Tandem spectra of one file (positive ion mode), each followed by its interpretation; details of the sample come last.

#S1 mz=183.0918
140.052; 212
128.051; 280
127.053; 320 = C10H7+
115.055; 221 = C9H7+
102.048; 384
91.054; 473 = C7H7+
90.032; 280
89.038; 768 = C7H5+
87.024; 307
77.038; 999 = C6H5+
76.029; 225
75.023; 620
65.039; 398 = C5H5+
64.024; 316
63.022; 816 = C5H3+
54.040; 219
53.039; 448 = C4H5+
51.022; 922 = C4H3+
-> Composition C12H11N2+; not identified further. (p = 0.99). Observed at 1.7 min.

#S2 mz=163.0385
116.898; 218
92.026; 152
77.037; 144 = C6H5+
65.038; 89 = C5H5+
64.030; 362
63.023; 999 = C5H3+
51.023; 554 = C4H3+
-> Ion formula probably C9H7O3+. (p = 0.83). Observed at 1.0 min.

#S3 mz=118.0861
74.015; 114
58.064; 163 = C3H8N+
55.934; 301
51.023; 999 = C4H3+
50.015; 615
-> Composition C5H12NO2+; not identified further. (p = 0.92). Observed at 1.2 min.

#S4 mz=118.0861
62.983; 45
62.015; 145
58.064; 999 = C3H8N+
55.935; 113
51.021; 314
-> Composition C5H12NO2+; not identified further. (p = 0.92). Observed at 1.2 min.

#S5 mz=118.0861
63.022; 209
60.988; 288
58.918; 39
58.066; 999 = C3H8N+
55.935; 113
-> Composition C5H12NO2+; not identified further. (p = 0.97). Observed at 0.6 min.

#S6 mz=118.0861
63.928; 33
62.925; 236
60.985; 132
58.065; 999 = C3H8N+
56.046; 91
50.019; 70
-> Composition C5H12NO2+; not identified further. (p = 0.99). Observed at 0.9 min.

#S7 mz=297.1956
178.068; 203
167.071; 886
166.064; 460 = C12H8N+
151.054; 186 = C12H7+
144.080; 176 = C10H10N+
143.069; 237
140.061; 222
139.053; 203 = C11H7+
120.078; 187
117.058; 195
115.056; 229
107.060; 278 = C6H7N2+
93.056; 733
91.054; 407 = C7H7+
80.049; 496 = C5H6N+
77.039; 999 = C6H5+
65.039; 597 = C5H5+
51.022; 222 = C4H3+
-> Ion C19H25N2O+, likely [M+H]+ of C19H24N2O; structure open. (p = 0.91). Observed at 1.6 min.

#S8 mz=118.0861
73.936; 113
59.069; 37
58.065; 999 = C3H8N+
51.023; 151 = C4H3+
-> Composition C5H12NO2+; not identified further. (p = 1.00). Observed at 1.1 min.

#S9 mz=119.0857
77.037; 375 = C6H5+
76.027; 38
75.018; 49
74.015; 29
64.988; 21
64.024; 58
63.020; 118
62.013; 195
61.005; 129
52.029; 23
51.022; 999 = C4H3+
50.015; 607
-> Composition C9H11+; not identified further. (p = 1.00). Observed at 2.1 min.

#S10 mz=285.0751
168.057; 406
157.064; 417 = C11H9O+
139.055; 426 = C11H7+
129.061; 311
128.061; 315
118.042; 687
116.058; 311
115.052; 999 = C9H7+
107.012; 375
105.035; 411 = C7H5O+
91.055; 557 = C7H7+
89.038; 877 = C7H5+
78.044; 326
78.011; 370
68.026; 468
65.038; 513 = C5H5+
55.018; 318 = C3H3O+
50.015; 426
-> Ion C16H13O5+, likely [M+H]+ of C16H12O5; structure open. (p = 0.97). Observed at 1.5 min.
Structure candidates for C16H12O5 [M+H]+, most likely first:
  Glycitein, COc1cc2c(=O)c(-c3ccc(O)cc3)coc2cc1O, p=27%
  not listed, p=73%

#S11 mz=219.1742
153.062; 69
144.054; 77
130.072; 65
128.062; 169
127.053; 189
117.065; 62
116.060; 94
115.054; 136 = C9H7+
106.074; 108
103.052; 267
91.055; 999 = C7H7+
79.052; 253 = C6H7+
78.046; 173
77.039; 857 = C6H5+
65.038; 320 = C5H5+
64.018; 48
53.039; 95 = C4H5+
51.024; 62 = C4H3+
-> Composition C15H23O+; not identified further. (p = 0.99). Observed at 1.8 min.

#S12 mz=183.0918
152.048; 211 = C11H6N+
140.052; 248
139.056; 400
138.044; 259
128.047; 210
127.055; 226 = C10H7+
126.046; 198
113.040; 494 = C9H5+
102.046; 245
102.036; 251
101.038; 272 = C8H5+
90.040; 288
89.037; 336 = C7H5+
77.039; 506 = C6H5+
76.029; 214
75.023; 479
63.023; 377 = C5H3+
51.023; 999 = C4H3+
-> Ion C12H11N2+, likely [M+H]+ of C12H10N2; structure open. (p = 0.97). Observed at 1.7 min.
Structure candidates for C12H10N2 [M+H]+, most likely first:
  5,10-dihydrophenazine, c1ccc2c(c1)Nc1ccccc1N2, p=7%
  9H-carbazol-3-amine, Nc1ccc2[nH]c3ccccc3c2c1, p=5%
  not listed, p=88%

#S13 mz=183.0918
139.053; 337 = C11H7+
128.060; 174
128.047; 172
127.054; 495 = C10H7+
115.053; 255 = C9H7+
114.045; 321
103.053; 198 = C8H7+
98.013; 221
89.037; 999 = C7H5+
88.031; 281
87.021; 256
77.038; 740 = C6H5+
75.023; 412
65.039; 363 = C5H5+
63.022; 342 = C5H3+
52.018; 203 = C3H2N+
51.022; 673 = C4H3+
50.013; 290
-> Ion C12H11N2+, likely [M+H]+ of C12H10N2; structure open. (p = 0.94). Observed at 1.7 min.
Structure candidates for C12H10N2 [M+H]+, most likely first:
  5,10-dihydrophenazine, c1ccc2c(c1)Nc1ccccc1N2, p=22%
  not listed, p=78%

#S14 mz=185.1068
140.058; 203
139.053; 398 = C11H7+
114.045; 161
107.061; 189 = C6H7N2+
93.054; 281
89.036; 189
88.027; 226
81.056; 189
80.049; 888 = C5H6N+
78.038; 211
66.045; 474
65.037; 999 = C5H5+
64.031; 192
63.024; 387 = C5H3+
62.015; 216
54.032; 208 = C3H4N+
53.038; 619 = C4H5+
51.022; 926 = C4H3+
-> Ion C12H13N2+, likely [M+H]+ of C12H12N2; structure open. (p = 0.96). Observed at 1.8 min.

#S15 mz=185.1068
140.056; 237
139.056; 241
115.053; 158 = C9H7+
113.038; 200 = C9H5+
108.067; 118
107.060; 147 = C6H7N2+
90.033; 118 = C6H4N+
89.040; 127
80.049; 999 = C5H6N+
78.034; 190 = C5H4N+
77.038; 150 = C6H5+
66.046; 304
65.039; 235 = C5H5+
64.030; 142
54.040; 196
54.034; 275 = C3H4N+
53.039; 395 = C4H5+
51.022; 335 = C4H3+
-> Ion C12H13N2+, likely [M+H]+ of C12H12N2; structure open. (p = 0.97). Observed at 1.8 min.

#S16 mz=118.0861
90.901; 168
69.952; 240
62.983; 322
58.064; 999 = C3H8N+
55.933; 115
-> Composition C5H12NO2+; not identified further. (p = 0.97). Observed at 0.8 min.

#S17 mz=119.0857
90.902; 123
78.049; 193
74.015; 245
63.023; 762 = C5H3+
61.007; 92
52.025; 131
51.024; 908 = C4H3+
50.016; 999
-> Composition C9H11+; not identified further. (p = 1.00). Observed at 2.2 min.

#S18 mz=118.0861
87.905; 130
60.975; 655
58.065; 999 = C3H8N+
56.048; 319 = C3H6N+
55.934; 43
-> Composition C5H12NO2+; not identified further. (p = 1.00). Observed at 0.6 min.

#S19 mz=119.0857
98.016; 26
76.028; 81
74.015; 229
65.039; 131 = C5H5+
63.023; 125 = C5H3+
62.015; 110
52.031; 137
51.022; 999 = C4H3+
50.015; 637
-> Composition C9H11+; not identified further. (p = 1.00). Observed at 2.2 min.

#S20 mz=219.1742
142.069; 143
141.071; 376
129.069; 445
128.057; 84
119.068; 135
117.069; 113 = C9H9+
115.054; 412 = C9H7+
105.069; 224 = C8H9+
91.055; 834 = C7H7+
90.046; 103
79.054; 288 = C6H7+
78.041; 603
77.038; 999 = C6H5+
65.038; 428 = C5H5+
64.031; 256
55.056; 422
52.030; 197
51.023; 546 = C4H3+
-> Composition C15H23O+; not identified further. (p = 0.99). Observed at 1.8 min.

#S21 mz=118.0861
63.939; 38
60.986; 177
58.064; 999 = C3H8N+
57.057; 137
56.050; 265 = C3H6N+
55.934; 250
-> Composition C5H12NO2+; not identified further. Class: Carboxylic acids and derivatives. (p = 1.00). Observed at 0.5 min.

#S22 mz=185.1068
166.063; 241
140.050; 290 = C10H6N+
139.054; 423 = C11H7+
113.038; 308 = C9H5+
108.064; 194
93.059; 192
90.043; 196
89.036; 268
81.053; 514
80.049; 842 = C5H6N+
77.038; 341 = C6H5+
66.044; 398
65.038; 619 = C5H5+
64.017; 306 = C4H2N+
54.034; 377 = C3H4N+
53.038; 999 = C4H5+
52.030; 366
51.022; 632 = C4H3+
-> Ion C12H13N2+, likely [M+H]+ of C12H12N2; structure open. (p = 0.96). Observed at 1.8 min.

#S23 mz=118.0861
101.939; 348
89.038; 338
63.021; 529
62.927; 139
62.014; 524
58.064; 999 = C3H8N+
55.936; 40
51.022; 469 = C4H3+
50.016; 777
-> Composition C5H12NO2+; not identified further. (p = 0.99). Observed at 1.4 min.

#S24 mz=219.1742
142.074; 260
133.089; 301
129.068; 261
118.070; 208
115.054; 992 = C9H7+
113.034; 365
107.078; 466
105.072; 370
91.053; 535 = C7H7+
80.052; 603
79.053; 895 = C6H7+
77.039; 544 = C6H5+
74.931; 257
68.979; 367
65.038; 999 = C5H5+
55.053; 981 = C4H7+
53.037; 474 = C4H5+
51.023; 515 = C4H3+
-> Composition C15H23O+; not identified further. (p = 0.93). Observed at 1.8 min.

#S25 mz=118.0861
60.985; 317
58.065; 999 = C3H8N+
56.045; 44
55.935; 115
-> Composition C5H12NO2+; not identified further. Class: Carboxylic acids and derivatives. (p = 0.97). Observed at 0.5 min.

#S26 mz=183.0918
154.062; 266
140.052; 419
139.053; 299 = C11H7+
129.063; 226
127.052; 308
117.054; 172
113.039; 420 = C9H5+
103.047; 166
102.047; 218
101.039; 250 = C8H5+
89.041; 457
87.021; 215
79.043; 156
77.039; 999 = C6H5+
75.023; 258
53.039; 423 = C4H5+
51.024; 348 = C4H3+
50.015; 221
-> Ion C12H11N2+, likely [M+H]+ of C12H10N2; structure open. (p = 0.94). Observed at 1.7 min.
Structure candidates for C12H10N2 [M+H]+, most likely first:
  5,10-dihydrophenazine, c1ccc2c(c1)Nc1ccccc1N2, p=7%
  9H-carbazol-3-amine, Nc1ccc2[nH]c3ccccc3c2c1, p=5%
  not listed, p=88%

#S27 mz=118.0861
65.926; 245
59.931; 35
58.065; 999 = C3H8N+
56.049; 107 = C3H6N+
55.934; 234
51.021; 210 = C4H3+
-> Composition C5H12NO2+; not identified further. (p = 0.98). Observed at 0.5 min.

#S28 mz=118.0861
72.934; 181
63.024; 80
62.929; 242
58.065; 724 = C3H8N+
52.020; 54 = C3H2N+
51.024; 999 = C4H3+
51.010; 347
50.014; 122
-> Composition C5H12NO2+; not identified further. (p = 0.96). Observed at 1.2 min.

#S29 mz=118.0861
60.985; 313
58.064; 999 = C3H8N+
56.050; 114 = C3H6N+
55.932; 329
-> Composition C5H12NO2+; not identified further. Class: Carboxylic acids and derivatives. (p = 0.97). Observed at 0.7 min.

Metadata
Organism or sample type: Antarctic bacteria
Mass spectrometer: Agilent QTOF
Medium: ES
Study: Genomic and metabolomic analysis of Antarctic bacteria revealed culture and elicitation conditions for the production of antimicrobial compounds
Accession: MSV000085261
